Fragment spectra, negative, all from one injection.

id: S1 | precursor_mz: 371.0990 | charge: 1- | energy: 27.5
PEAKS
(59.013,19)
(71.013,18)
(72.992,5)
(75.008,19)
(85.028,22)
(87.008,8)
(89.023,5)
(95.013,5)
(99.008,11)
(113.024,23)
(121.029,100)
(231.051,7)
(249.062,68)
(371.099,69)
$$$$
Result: Fragment formulas: 249.062 C9H13O8-, 121.029 C7H5O2-. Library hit: 6-(3-benzoyloxy-2-hydroxypropoxy)-3,4,5-trihydroxyoxane-2-carboxylic acid; C16H20O10; [M-H]-; O=C(OCC(O)COC1OC(C(=O)O)C(O)C(O)C1O)c1ccccc1. Regioisomers cannot be ruled out by MS2. Compound class: Organic oxygen compounds > Organooxygen compounds.

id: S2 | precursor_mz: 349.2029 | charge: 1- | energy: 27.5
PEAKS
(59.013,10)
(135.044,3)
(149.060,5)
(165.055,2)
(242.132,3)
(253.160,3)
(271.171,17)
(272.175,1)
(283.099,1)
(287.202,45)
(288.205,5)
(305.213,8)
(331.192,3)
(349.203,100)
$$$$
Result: Fragments: 305.213 C19H29O3-, 287.202 C19H27O2-, 271.171 C18H23O2-. C20H29O5-; most likely C20H30O5 as [M-H]-. No structure assigned.

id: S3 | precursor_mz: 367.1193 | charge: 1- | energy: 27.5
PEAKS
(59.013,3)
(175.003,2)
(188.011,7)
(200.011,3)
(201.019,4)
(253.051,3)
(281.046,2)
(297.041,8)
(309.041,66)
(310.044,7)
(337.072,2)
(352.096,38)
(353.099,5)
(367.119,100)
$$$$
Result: Peaks explained: 309.041 C17H9O6-, 297.041 C16H9O6-, 281.046 C16H9O5-, 253.051 C15H9O4-. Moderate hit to Icaritin, COc1ccc(-c2oc3c(CC=C(C)C)c(O)cc(O)c3c(=O)c2O)cc1; C21H20O6 as [M-H]-. The formula is firmer than the structure. Ambiguous: Glycycoumarin (COc1c(CC=C(C)C)c(O)cc2oc(=O)c(-c3ccc(O)cc3O)cc12) fits too.

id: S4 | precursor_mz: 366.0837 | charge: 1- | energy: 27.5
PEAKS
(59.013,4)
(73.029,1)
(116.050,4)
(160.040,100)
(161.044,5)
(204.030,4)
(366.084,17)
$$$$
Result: C16H16NO9-; most likely C16H17NO9 as [M-H]-. No structure assigned.
Candidates for C16H17NO9 [M-H]-, with the chance of each: Xanthurenate-8-O-glucoside, O=C(O)c1cc(O)c2cccc(OC3OC(CO)C(O)C(O)C3O)c2n1 0.35 | Zeanoside B, O=C(O)c1cc(=O)[nH]c2c(OC3OC(CO)C(O)C(O)C3O)cccc12 0.16 | O=C(O)c1cc(OC2OC(CO)C(O)C(O)C2O)nc2c(O)cccc12 (in silico) 0.03 | not listed 0.46

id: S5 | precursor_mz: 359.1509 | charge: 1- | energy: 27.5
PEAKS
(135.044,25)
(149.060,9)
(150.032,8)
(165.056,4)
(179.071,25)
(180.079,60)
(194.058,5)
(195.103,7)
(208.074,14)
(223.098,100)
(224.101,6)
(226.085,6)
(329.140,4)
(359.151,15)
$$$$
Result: Main product ions: 223.098 C12H15O4-, 179.071 C10H11O3-, 135.044 C8H7O2-. Ion formula C20H23O6-; adduct and structure open.

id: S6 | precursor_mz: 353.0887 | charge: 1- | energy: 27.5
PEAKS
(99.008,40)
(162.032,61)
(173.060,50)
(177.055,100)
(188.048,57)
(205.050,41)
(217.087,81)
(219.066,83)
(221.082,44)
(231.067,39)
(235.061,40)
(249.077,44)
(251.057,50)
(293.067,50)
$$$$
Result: Ion formula C16H17O9-; adduct and structure open.

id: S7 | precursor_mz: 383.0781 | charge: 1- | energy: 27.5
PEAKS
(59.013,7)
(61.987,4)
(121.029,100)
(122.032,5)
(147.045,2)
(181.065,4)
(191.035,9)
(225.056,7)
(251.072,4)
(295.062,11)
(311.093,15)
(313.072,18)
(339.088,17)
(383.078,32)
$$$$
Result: Fragment formulas: 339.088 C19H15O6-, 313.072 C17H13O6-, 121.029 C7H5O2-. C20H15O8-; most likely C20H16O8 as [M-H]-. No structure assigned.
Candidates for C20H16O8 [M-H]-, with the chance of each: O=C1OCCOC(=O)c2ccc(cc2)C(=O)OCCOC(=O)c2ccc1cc2 0.34 | O=C1OCCOC(=O)c2ccccc2C(=O)OCCOC(=O)c2ccccc21 0.15 | O=C1OCCOC(=O)c2cccc(c2)C(=O)OCCOC(=O)c2cccc1c2 0.09 | not listed 0.42

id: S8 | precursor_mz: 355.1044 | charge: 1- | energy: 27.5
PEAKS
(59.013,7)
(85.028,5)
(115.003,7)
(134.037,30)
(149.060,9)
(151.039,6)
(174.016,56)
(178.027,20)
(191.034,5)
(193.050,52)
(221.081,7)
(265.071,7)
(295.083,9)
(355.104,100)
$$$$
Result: Assigned ions: 295.083 C14H15O7-, 193.050 C10H9O4-, 149.060 C9H9O2-, 115.003 C4H3O4-. Ion formula C16H19O9-; adduct and structure open.

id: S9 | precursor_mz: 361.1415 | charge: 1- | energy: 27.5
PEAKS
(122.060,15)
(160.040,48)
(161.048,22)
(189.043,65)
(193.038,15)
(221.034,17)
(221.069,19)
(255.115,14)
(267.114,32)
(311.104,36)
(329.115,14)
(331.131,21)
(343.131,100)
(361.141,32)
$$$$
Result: Peaks explained: 343.131 C18H19N2O5-, 311.104 C17H15N2O4-, 267.114 C16H15N2O2-, 160.040 C9H6NO2-. Ion formula C18H21N2O6-; adduct and structure open.

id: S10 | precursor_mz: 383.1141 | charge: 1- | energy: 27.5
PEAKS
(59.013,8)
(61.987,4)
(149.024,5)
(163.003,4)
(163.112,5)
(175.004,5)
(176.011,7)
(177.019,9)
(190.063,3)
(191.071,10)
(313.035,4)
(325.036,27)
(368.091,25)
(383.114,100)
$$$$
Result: Fragments: 325.036 C17H9O7-, 313.035 C16H9O7-, 191.071 C11H11O3-, 177.019 C9H5O4-. Ion formula C21H19O7-; adduct and structure open.

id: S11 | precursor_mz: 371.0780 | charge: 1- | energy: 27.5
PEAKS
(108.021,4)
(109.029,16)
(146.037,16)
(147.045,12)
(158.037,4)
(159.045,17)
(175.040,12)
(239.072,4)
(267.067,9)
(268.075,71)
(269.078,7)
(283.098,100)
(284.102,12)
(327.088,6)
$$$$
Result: Fragments: 327.088 C18H15O6-, 283.098 C17H15O4-, 267.067 C16H11O4-, 175.040 C10H7O3-, 159.045 C10H7O2-, 147.045 C9H7O2-. C19H15O8-; most likely C19H16O8 as [M-H]-. No structure assigned.

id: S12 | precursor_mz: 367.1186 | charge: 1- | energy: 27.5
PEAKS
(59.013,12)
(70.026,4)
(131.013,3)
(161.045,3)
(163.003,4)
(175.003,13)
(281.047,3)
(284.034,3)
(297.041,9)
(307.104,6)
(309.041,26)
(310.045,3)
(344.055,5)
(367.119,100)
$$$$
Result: Fragments: 309.041 C17H9O6-, 297.041 C16H9O6-, 281.047 C16H9O5-, 161.045 C6H9O5-. C21H19O6-; most likely C21H20O6 as [M-H]-. No structure assigned.
Candidates for C21H20O6 [M-H]-, with the chance of each: Icaritin, COc1ccc(-c2oc3c(CC=C(C)C)c(O)cc(O)c3c(=O)c2O)cc1 0.14 | 7-O-Methylluteone, COc1cc2occ(-c3ccc(O)cc3O)c(=O)c2c(O)c1CC=C(C)C 0.05 | Glycycoumarin, COc1c(CC=C(C)C)c(O)cc2oc(=O)c(-c3ccc(O)cc3O)cc12 0.05 | 5,7,4'-Trihydroxy-3'-methoxy-8-prenylisoflavone, COc1cc(-c2coc3c(CC=C(C)C)c(O)cc(O)c3c2=O)ccc1O 0.04 | COc1ccc(-c2coc3c(CC=C(C)C)c(O)cc(O)c3c2=O)cc1O 0.03 | not listed 0.69

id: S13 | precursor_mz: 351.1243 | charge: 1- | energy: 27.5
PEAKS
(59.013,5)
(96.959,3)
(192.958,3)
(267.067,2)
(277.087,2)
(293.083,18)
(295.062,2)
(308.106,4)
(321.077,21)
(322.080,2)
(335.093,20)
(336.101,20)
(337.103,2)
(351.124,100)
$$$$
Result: Peaks explained: 335.093 C20H15O5-, 321.077 C19H13O5-, 293.083 C18H13O4-, 277.087 C18H13O3-. Ion formula C21H19O5-; adduct and structure open.

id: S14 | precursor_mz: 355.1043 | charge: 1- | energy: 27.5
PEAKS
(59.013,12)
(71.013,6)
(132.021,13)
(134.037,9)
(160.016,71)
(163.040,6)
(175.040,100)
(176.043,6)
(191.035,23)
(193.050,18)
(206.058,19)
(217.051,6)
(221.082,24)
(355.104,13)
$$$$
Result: Fragment formulas: 221.082 C12H13O4-, 193.050 C10H9O4-, 191.035 C10H7O4-, 175.040 C10H7O3-. C16H19O9-; most likely C16H20O9 as [M-H]-. No structure assigned. Likely class: Cinnamic acids and derivatives.
Candidates for C16H20O9 [M-H]-, with the chance of each: COc1cc(C=CC(=O)OC2C(O)OC(CO)C(O)C2O)ccc1O 0.47 | HY-N2723, COc1cc(C=CC(=O)OCC2OC(O)C(O)C(O)C2O)ccc1O 0.04 | Feruloyl Hexoside, COc1cc(C=CC(=O)OC2OC(CO)C(O)C(O)C2O)ccc1O 0.04 | not listed 0.45

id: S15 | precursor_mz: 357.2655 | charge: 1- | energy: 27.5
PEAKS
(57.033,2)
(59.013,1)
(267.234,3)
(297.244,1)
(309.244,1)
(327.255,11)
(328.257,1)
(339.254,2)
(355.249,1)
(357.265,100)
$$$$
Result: Fragments: 339.254 C20H35O4-, 327.255 C19H35O4-, 267.234 C17H31O2-. C20H37O5-; most likely C20H38O5 as [M-H]-. No structure assigned. Likely class: Fatty Acyls.

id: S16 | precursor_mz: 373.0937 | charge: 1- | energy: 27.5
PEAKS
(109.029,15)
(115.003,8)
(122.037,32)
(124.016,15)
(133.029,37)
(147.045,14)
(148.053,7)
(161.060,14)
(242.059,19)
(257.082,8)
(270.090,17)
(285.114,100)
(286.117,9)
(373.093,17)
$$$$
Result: Assigned ions: 285.114 C17H17O4-, 133.029 C8H5O2-. C19H17O8-; most likely C19H18O8 as [M-H]-. No structure assigned.
Candidates for C19H18O8 [M-H]-, with the chance of each: COc1cc(C2C(C(=O)O)C(C(=O)O)C2c2ccc(O)c(O)c2)ccc1O (in silico) 0.12 | COc1cc(C2CC3(C(=O)O)CC(C=CC(=O)O)=CC(O)=C3O2)ccc1O 0.04 | not listed 0.84

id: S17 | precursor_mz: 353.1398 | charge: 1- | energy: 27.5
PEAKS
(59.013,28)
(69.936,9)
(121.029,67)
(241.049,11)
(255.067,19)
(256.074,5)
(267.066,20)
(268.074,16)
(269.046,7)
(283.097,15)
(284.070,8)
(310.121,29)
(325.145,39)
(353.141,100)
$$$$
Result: Peaks explained: 325.145 C20H21O4-, 267.066 C16H11O4-, 255.067 C15H11O4-, 121.029 C7H5O2-. Ion formula C21H21O5-; adduct and structure open.

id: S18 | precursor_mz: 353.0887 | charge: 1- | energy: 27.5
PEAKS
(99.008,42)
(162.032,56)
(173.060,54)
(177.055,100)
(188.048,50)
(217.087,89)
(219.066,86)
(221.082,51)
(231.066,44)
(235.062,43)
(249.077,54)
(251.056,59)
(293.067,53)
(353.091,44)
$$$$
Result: Assigned ions: 217.087 C13H13O3-, 177.055 C10H9O3-. Ion formula C16H17O9-; adduct and structure open.

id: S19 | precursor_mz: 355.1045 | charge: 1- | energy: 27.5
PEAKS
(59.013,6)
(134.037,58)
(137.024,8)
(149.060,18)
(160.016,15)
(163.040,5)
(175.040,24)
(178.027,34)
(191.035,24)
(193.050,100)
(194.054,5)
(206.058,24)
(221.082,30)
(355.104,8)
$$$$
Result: Fragments: 221.082 C12H13O4-, 193.050 C10H9O4-, 191.035 C10H7O4-, 175.040 C10H7O3-. Feruloyl Hexoside, COc1cc(C=CC(=O)OC2OC(CO)C(O)C(O)C2O)ccc1O or a close isomer (C16H20O9, [M-H]-).
Candidates for C16H20O9 [M-H]-, with the chance of each: Feruloyl Hexoside, COc1cc(C=CC(=O)OC2OC(CO)C(O)C(O)C2O)ccc1O 0.39 | not listed 0.61

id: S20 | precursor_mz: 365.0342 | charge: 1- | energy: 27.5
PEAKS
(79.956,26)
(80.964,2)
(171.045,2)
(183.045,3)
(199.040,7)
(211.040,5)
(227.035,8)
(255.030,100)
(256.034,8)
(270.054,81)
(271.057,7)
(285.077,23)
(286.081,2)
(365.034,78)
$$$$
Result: Fragment formulas: 285.077 C16H13O5-, 227.035 C13H7O4-, 211.040 C13H7O3-, 199.040 C12H7O3-. C16H13O8S-; most likely C16H14O8S as [M-H]-. No structure assigned.

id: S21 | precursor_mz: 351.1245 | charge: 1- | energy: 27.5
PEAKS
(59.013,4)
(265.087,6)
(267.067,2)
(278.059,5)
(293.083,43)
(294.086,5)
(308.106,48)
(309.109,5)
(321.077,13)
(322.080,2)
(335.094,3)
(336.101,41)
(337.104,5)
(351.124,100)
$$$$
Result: Peaks explained: 335.094 C20H15O5-, 321.077 C19H13O5-, 293.083 C18H13O4-, 267.067 C16H11O4-, 265.087 C17H13O3-. C21H19O5-; most likely C21H20O5 as [M-H]-. No structure assigned.

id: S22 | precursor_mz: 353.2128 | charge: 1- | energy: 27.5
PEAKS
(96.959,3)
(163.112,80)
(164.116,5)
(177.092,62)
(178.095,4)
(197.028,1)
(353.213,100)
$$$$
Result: Fragment formulas: 177.092 C11H13O2-, 163.112 C11H15O-. C23H29O3-; most likely C23H30O3 as [M-H]-. No structure assigned. Likely class: Benzene and substituted derivatives.
Candidates for C23H30O3 [M-H]-, with the chance of each: Cc1cc(Cc2cc(C)cc(C(C)(C)C=O)c2O)c(O)c(C(C)(C)C)c1 (in silico) 0.10 | Cc1cc(C(C)(C)C)cc(Cc2cc(C(C)(C)C)cc(C=O)c2O)c1O 0.09 | Cc1cc(Cc2cc(C=O)cc(C(C)(C)C)c2O)c(O)c(C(C)(C)C)c1 (in silico) 0.04 | bis(3-tert-butyl-2-hydroxy-5-methylphenyl)methanone, Cc1cc(C(=O)c2cc(C)cc(C(C)(C)C)c2O)c(O)c(C(C)(C)C)c1 0.03 | not listed 0.74

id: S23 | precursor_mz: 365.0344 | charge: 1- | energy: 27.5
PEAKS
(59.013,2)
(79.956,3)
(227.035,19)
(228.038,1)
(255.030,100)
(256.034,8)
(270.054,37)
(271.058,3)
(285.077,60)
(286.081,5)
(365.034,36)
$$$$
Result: Fragments: 285.077 C16H13O5-, 227.035 C13H7O4-. C16H13O8S-; most likely C16H14O8S as [M-H]-. No structure assigned.

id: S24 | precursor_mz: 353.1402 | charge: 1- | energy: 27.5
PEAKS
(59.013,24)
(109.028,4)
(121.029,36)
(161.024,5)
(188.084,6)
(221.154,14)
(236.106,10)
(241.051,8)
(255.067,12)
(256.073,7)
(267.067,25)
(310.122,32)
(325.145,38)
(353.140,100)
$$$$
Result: Main product ions: 325.145 C20H21O4-, 267.067 C16H11O4-, 255.067 C15H11O4-, 121.029 C7H5O2-. Ion formula C21H21O5-; adduct and structure open.

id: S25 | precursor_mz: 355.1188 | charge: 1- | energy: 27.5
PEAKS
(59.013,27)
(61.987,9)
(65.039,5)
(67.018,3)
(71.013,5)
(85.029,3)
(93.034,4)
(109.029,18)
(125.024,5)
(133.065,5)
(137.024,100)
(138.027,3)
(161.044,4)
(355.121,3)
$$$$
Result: Peaks explained: 137.024 C7H5O3-, 125.024 C6H5O3-, 109.029 C6H5O2-. C20H19O6-; most likely C20H20O6 as [M-H]-. No structure assigned.

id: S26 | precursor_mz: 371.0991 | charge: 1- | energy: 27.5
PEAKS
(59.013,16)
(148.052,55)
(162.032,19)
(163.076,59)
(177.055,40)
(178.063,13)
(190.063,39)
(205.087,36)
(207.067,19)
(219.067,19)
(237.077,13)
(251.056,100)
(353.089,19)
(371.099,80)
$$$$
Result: Fragments: 353.089 C16H17O9-, 251.056 C12H11O6-, 219.067 C12H11O4-, 205.087 C12H13O3-, 177.055 C10H9O3-, 163.076 C10H11O2-. C16H19O10-; most likely C16H20O10 as [M-H]-. No structure assigned.

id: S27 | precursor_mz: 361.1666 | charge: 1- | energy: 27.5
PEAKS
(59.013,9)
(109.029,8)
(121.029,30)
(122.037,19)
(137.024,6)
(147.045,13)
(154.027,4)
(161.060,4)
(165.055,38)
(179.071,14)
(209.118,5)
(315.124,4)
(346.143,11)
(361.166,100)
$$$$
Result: Assigned ions: 209.118 C12H17O3-, 179.071 C10H11O3-, 165.055 C9H9O3-, 147.045 C9H7O2-, 137.024 C7H5O3-, 121.029 C7H5O2-. Secoisolariciresinol, COc1cc(CC(CO)C(CO)Cc2ccc(O)c(OC)c2)ccc1O or a close isomer (C20H26O6, [M-H]-).
Candidates for C20H26O6 [M-H]-, with the chance of each: Secoisolariciresinol, COc1cc(CC(CO)C(CO)Cc2ccc(O)c(OC)c2)ccc1O 0.49 | Tetrahydrodehydrodiconiferyl alcohol, COc1cc(CC(CO)c2cc(CCCO)cc(OC)c2O)ccc1O 0.04 | COc1ccc(CC(CO)C(CO)Cc2ccc(O)c(O)c2)cc1OC 0.04 | not listed 0.43

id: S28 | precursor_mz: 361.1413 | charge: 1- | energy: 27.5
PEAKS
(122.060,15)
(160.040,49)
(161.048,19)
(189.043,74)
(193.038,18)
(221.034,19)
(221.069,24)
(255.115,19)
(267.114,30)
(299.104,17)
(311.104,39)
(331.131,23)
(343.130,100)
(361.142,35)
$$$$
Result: Peaks explained: 343.130 C18H19N2O5-, 311.104 C17H15N2O4-, 267.114 C16H15N2O2-, 160.040 C9H6NO2-. Ion formula C18H21N2O6-; adduct and structure open.

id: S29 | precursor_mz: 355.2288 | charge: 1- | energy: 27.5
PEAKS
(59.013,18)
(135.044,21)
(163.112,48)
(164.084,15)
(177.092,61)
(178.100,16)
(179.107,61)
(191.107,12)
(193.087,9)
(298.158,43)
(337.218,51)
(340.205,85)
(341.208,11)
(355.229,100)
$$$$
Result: Fragments: 337.218 C23H29O2-, 179.107 C11H15O2-, 177.092 C11H13O2-, 163.112 C11H15O-. C23H31O3-; most likely C23H32O3 as [M-H]-. No structure assigned.

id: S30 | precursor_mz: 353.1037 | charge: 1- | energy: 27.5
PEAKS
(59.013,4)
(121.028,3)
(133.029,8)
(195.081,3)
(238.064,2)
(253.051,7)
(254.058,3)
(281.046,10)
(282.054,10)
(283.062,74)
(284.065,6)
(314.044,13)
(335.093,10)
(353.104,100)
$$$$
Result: C20H17O6-; most likely C20H18O6 as [M-H]-. No structure assigned. Likely class: Isoflavonoids.
Candidates for C20H18O6 [M-H]-, with the chance of each: C=C(C)C(O)Cc1c(O)cc2occ(-c3ccc(O)cc3)c(=O)c2c1O 0.12 | not listed 0.88

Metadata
Source given for the study: Lespedeza thunbergii subsp. Formosa
Acquired on: Q Exactive
Project: Reference metabolome of Lespedeza thunbergii subsp. Formosa, several tissues, redundant spectra removed
